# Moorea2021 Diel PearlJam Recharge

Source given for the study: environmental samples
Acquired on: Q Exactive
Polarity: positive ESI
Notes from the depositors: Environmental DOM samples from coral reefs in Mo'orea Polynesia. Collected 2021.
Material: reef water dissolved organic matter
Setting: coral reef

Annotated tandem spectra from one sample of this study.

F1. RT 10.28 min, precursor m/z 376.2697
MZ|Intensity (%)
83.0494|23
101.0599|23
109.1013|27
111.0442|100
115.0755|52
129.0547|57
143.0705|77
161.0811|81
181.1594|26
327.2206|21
Fragment formulas: 161.0811 C7H13O4+, 143.0705 C7H11O3+, 129.0547 C6H9O3+, 111.0442 C6H7O2+. Ion formula C19H38NO6+; adduct and structure open. Class: Fatty Acyls.

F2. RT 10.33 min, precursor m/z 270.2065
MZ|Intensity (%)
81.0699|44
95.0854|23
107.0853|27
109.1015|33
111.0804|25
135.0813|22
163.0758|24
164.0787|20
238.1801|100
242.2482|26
Fragments: 238.1801 C14H24NO2+, 81.0699 C6H9+. Ion formula C15H28NO3+; adduct and structure open.

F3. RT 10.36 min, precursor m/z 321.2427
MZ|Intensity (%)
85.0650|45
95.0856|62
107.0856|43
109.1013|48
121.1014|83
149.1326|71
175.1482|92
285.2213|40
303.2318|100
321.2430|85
Peaks explained: 303.2318 C20H31O2+, 175.1482 C13H19+, 121.1014 C9H13+. Ion formula C20H33O3+; adduct and structure open. Class: Prenol lipids.

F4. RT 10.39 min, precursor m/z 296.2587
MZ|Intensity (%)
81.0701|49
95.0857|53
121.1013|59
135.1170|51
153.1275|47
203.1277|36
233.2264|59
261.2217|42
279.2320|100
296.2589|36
Fragment formulas: 279.2320 C18H31O2+, 233.2264 C17H29+, 121.1013 C9H13+. Ion formula C18H34NO2+; adduct and structure open.

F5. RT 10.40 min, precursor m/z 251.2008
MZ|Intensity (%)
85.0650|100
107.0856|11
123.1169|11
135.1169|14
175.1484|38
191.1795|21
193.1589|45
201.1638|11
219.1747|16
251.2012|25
Fragments: 193.1589 C13H21O+, 175.1484 C13H19+, 85.0650 C5H9O+. Ion formula C16H27O2+; adduct and structure open.

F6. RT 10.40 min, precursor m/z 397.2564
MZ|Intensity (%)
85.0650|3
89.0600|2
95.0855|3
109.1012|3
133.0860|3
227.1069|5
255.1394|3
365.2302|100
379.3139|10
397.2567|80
C20H38NaO6+; most likely C20H38O6 as [M+Na]+. No structure assigned.

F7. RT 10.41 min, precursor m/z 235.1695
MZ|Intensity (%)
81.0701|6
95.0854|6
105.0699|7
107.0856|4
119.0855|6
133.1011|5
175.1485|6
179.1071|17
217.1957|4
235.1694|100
Assigned ions: 179.1071 C11H15O2+, 105.0699 C8H9+. Ion formula C15H23O2+; adduct and structure open.
Structure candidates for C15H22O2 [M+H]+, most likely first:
0.16 Polygodial, CC1(C)CCCC2(C)C(C=O)C(C=O)=CCC12
0.84 something else

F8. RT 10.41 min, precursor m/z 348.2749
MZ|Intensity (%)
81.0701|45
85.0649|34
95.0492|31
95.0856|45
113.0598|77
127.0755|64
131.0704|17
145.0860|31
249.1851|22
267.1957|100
Fragments: 267.1957 C16H27O3+, 127.0755 C7H11O2+, 113.0598 C6H9O2+, 95.0856 C7H11+, 85.0649 C5H9O+, 81.0701 C6H9+. C18H38NO5+; most likely C18H34O5 as [M+NH4]+. No structure assigned.

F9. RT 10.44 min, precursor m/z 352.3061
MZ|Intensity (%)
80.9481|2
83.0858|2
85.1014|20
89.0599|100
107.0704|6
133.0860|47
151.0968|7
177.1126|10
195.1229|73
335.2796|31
C18H42NO5+; most likely C18H38O5 as [M+NH4]+. No structure assigned. Class: Organooxygen compounds.
Structure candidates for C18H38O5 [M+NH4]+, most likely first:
0.37 2-[2-[2-(2-decoxyethoxy)ethoxy]ethoxy]ethanol, CCCCCCCCCCOCCOCCOCCOCCO
0.05 2-[2-[2-[2-(8-methylnonoxy)ethoxy]ethoxy]ethoxy]ethanol, CC(C)CCCCCCCOCCOCCOCCOCCO
0.58 something else

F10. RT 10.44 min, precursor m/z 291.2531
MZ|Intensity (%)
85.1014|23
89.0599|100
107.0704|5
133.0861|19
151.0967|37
Peaks explained: 151.0967 C6H15O4+, 107.0704 C4H11O3+, 85.1014 C6H13+. C16H35O4+; most likely C16H34O4 as [M+H]+. No structure assigned. Class: Organooxygen compounds.
Structure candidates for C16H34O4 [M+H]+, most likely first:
0.30 2-[2-(2-decoxyethoxy)ethoxy]ethanol, CCCCCCCCCCOCCOCCOCCO
0.16 2-[2-[2-(8-methylnonoxy)ethoxy]ethoxy]ethanol, CC(C)CCCCCCCOCCOCCOCCO
0.06 2-[2-[2-(7-methylnonoxy)ethoxy]ethoxy]ethanol, CCC(C)CCCCCCOCCOCCOCCO
0.06 2-[2-[2-(3-methylnonoxy)ethoxy]ethoxy]ethanol, CCCCCCC(C)CCOCCOCCOCCO
0.42 something else

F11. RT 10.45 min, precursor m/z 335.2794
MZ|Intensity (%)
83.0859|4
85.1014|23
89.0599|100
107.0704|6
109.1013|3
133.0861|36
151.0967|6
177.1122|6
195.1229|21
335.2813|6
C18H39O5+; most likely C18H38O5 as [M+H]+. No structure assigned. Class: Organooxygen compounds.
Structure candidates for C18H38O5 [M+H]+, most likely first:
0.30 2-[2-[2-(2-decoxyethoxy)ethoxy]ethoxy]ethanol, CCCCCCCCCCOCCOCCOCCOCCO
0.07 2-[2-[2-[2-(3-methylnonoxy)ethoxy]ethoxy]ethoxy]ethanol, CCCCCCC(C)CCOCCOCCOCCOCCO
0.06 2-[2-[2-[2-(8-methylnonoxy)ethoxy]ethoxy]ethoxy]ethanol, CC(C)CCCCCCCOCCOCCOCCOCCO
0.03 2-[2-[2-[2-(7-methylnonoxy)ethoxy]ethoxy]ethoxy]ethanol, CCC(C)CCCCCCOCCOCCOCCOCCO
0.54 something else

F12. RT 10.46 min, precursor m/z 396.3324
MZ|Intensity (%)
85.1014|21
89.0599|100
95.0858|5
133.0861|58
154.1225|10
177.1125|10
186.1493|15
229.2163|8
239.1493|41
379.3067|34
Assigned ions: 133.0861 C6H13O3+, 89.0599 C4H9O2+. C20H46NO6+; most likely C20H42O6 as [M+NH4]+. No structure assigned. Class: Organooxygen compounds.
Structure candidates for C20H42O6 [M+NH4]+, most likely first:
0.52 2-[2-[2-[2-(2-decoxyethoxy)ethoxy]ethoxy]ethoxy]ethanol, CCCCCCCCCCOCCOCCOCCOCCOCCO
0.06 CCCCC(C)CCCCOCCOCCOCCOCCOCCO
0.05 CCCCCCC(C)CCOCCOCCOCCOCCOCCO
0.04 CC(C)CCCCCCCOCCOCCOCCOCCOCCO
0.04 CCCCCC(C)CCCOCCOCCOCCOCCOCCO
0.29 something else

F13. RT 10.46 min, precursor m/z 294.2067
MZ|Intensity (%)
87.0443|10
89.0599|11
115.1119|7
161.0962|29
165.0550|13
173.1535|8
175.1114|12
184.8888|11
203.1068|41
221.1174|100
Fragments: 221.1174 C13H17O3+, 165.0550 C9H9O3+, 161.0962 C11H13O+. Ion formula C17H28NO3+; adduct and structure open.

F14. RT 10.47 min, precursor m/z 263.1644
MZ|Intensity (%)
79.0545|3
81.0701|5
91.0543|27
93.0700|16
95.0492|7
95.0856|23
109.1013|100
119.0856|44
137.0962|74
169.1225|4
Ion formula C16H23O3+; adduct and structure open.

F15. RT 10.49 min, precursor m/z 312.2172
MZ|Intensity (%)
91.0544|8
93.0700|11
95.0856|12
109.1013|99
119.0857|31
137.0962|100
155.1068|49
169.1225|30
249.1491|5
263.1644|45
Main product ions: 155.1068 C9H15O2+, 137.0962 C9H13O+, 109.1013 C8H13+. Ion formula C17H30NO4+; adduct and structure open.

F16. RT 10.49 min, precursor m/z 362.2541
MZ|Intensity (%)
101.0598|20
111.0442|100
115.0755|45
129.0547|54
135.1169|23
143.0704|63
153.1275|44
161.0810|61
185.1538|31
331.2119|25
Main product ions: 161.0810 C7H13O4+, 143.0704 C7H11O3+, 129.0547 C6H9O3+, 111.0442 C6H7O2+. Ion formula C18H36NO6+; adduct and structure open. Class: Fatty Acyls.

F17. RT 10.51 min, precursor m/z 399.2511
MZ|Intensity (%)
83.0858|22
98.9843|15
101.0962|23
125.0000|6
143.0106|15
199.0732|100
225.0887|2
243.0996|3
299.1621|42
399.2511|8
Peaks explained: 299.1621 C12H28O6P+, 199.0732 C6H16O5P+, 143.0106 C2H8O5P+, 101.0962 C6H13O+, 98.9843 H4O4P+, 83.0858 C6H11+. Tri(butoxyethyl)phosphate, C18H39O7P, [M+H]+, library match (level 2). SMILES CCCCOCCOP(=O)(OCCOCCCC)OCCOCCCC. Class: Organic acids and derivatives / Organic phosphoric acids and derivatives.

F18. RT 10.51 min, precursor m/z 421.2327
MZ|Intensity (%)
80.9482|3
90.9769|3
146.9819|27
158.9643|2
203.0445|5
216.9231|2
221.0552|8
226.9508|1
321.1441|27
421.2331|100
Peaks explained: 321.1441 C12H27NaO6P+, 146.9819 C2H5NaO4P+. C18H39NaO7P+; most likely C18H39O7P as [M+Na]+. No structure assigned. Class: Organic phosphoric acids and derivatives.
Structure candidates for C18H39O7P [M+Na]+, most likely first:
0.17 Tri(butoxyethyl)phosphate, CCCCOCCOP(=O)(OCCOCCCC)OCCOCCCC
0.83 something else

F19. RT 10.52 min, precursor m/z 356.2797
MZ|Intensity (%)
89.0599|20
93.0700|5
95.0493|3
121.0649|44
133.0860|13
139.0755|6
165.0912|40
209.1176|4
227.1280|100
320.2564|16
Main product ions: 227.1280 C12H19O4+, 165.0912 C10H13O2+, 139.0755 C8H11O2+, 121.0649 C8H9O+, 93.0700 C7H9+. Ion formula C20H38NO4+; adduct and structure open. Class: Benzene and substituted derivatives.

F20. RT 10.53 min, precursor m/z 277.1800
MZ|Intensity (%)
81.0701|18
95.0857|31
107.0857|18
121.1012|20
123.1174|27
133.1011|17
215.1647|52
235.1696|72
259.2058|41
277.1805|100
Main product ions: 235.1696 C15H23O2+, 95.0857 C7H11+. Ion formula C17H25O3+; adduct and structure open.

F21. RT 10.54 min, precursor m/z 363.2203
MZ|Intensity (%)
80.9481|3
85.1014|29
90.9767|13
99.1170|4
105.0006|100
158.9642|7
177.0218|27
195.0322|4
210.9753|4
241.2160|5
Main product ions: 105.0006 C3H5O2S+, 85.1014 C6H13+. C18H35O5S+; most likely C18H34O5S as [M+H]+. No structure assigned. Class: Carboxylic acids and derivatives.
Structure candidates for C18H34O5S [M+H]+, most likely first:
0.12 CCCCCCCCCCCCOC(=O)CCS(=O)CCC(=O)O (in silico)
0.88 something else

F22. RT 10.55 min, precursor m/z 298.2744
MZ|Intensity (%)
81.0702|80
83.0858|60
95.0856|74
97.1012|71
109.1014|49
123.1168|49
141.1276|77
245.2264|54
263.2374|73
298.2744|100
Peaks explained: 263.2374 C18H31O+, 141.1276 C9H17O+, 97.1012 C7H13+, 95.0856 C7H11+, 83.0858 C6H11+, 81.0702 C6H9+. Ion formula C18H36NO2+; adduct and structure open. Class: Fatty Acyls.

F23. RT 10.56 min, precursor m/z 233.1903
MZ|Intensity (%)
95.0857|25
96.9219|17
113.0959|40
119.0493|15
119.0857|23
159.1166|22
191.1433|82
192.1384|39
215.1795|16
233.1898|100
Main product ions: 191.1433 C13H19O+, 119.0857 C9H11+, 113.0959 C7H13O+, 95.0857 C7H11+. Ion formula C16H25O+; adduct and structure open.

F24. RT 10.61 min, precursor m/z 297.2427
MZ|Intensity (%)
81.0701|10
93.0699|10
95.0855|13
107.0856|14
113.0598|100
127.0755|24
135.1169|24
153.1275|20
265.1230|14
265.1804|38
Ion formula C18H33O3+; adduct and structure open.

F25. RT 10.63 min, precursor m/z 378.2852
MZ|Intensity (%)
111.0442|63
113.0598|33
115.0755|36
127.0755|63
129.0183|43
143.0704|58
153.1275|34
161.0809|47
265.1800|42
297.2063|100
Assigned ions: 297.2063 C17H29O4+, 143.0704 C7H11O3+, 127.0755 C7H11O2+, 111.0442 C6H7O2+. C19H40NO6+; most likely C19H36O6 as [M+NH4]+. No structure assigned.

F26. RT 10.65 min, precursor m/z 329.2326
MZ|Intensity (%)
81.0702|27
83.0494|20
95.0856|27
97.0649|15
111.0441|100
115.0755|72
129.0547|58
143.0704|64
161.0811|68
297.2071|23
Peaks explained: 115.0755 C6H11O2+, 111.0441 C6H7O2+. Ion formula C18H33O5+; adduct and structure open.

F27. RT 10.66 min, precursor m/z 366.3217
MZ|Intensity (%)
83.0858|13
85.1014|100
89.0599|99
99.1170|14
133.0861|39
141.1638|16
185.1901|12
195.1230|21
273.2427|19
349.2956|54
C19H44NO5+; most likely C19H40O5 as [M+NH4]+. No structure assigned. Class: Organooxygen compounds.

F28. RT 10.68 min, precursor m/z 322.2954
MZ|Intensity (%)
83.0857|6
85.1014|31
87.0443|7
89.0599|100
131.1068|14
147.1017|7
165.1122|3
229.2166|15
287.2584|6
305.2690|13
Main product ions: 229.2166 C14H29O2+, 85.1014 C6H13+. C17H40NO4+; most likely C17H36O4 as [M+NH4]+. No structure assigned. Class: Organooxygen compounds.
Structure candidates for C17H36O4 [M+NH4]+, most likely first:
0.16 CCCCCCCCCCOCCOCCOCC(C)O (in silico)
0.84 something else

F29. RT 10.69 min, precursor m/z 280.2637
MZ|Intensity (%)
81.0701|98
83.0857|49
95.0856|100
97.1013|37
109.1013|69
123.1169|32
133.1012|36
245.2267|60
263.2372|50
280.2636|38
Fragment formulas: 95.0856 C7H11+, 81.0701 C6H9+. Ion formula C18H34NO+; adduct and structure open. Class: Fatty Acyls.

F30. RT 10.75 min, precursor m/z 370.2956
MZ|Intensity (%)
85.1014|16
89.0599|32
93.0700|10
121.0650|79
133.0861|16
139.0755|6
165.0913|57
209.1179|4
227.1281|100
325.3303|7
Assigned ions: 227.1281 C12H19O4+, 165.0913 C10H13O2+, 121.0650 C8H9O+, 85.1014 C6H13+. C21H40NO4+; most likely C21H36O4 as [M+NH4]+. No structure assigned. Class: Phenol ethers.
Structure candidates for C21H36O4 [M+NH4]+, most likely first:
0.29 CCCCCCC(C)(C)c1ccc(OCCOCCOCCO)cc1
0.71 something else
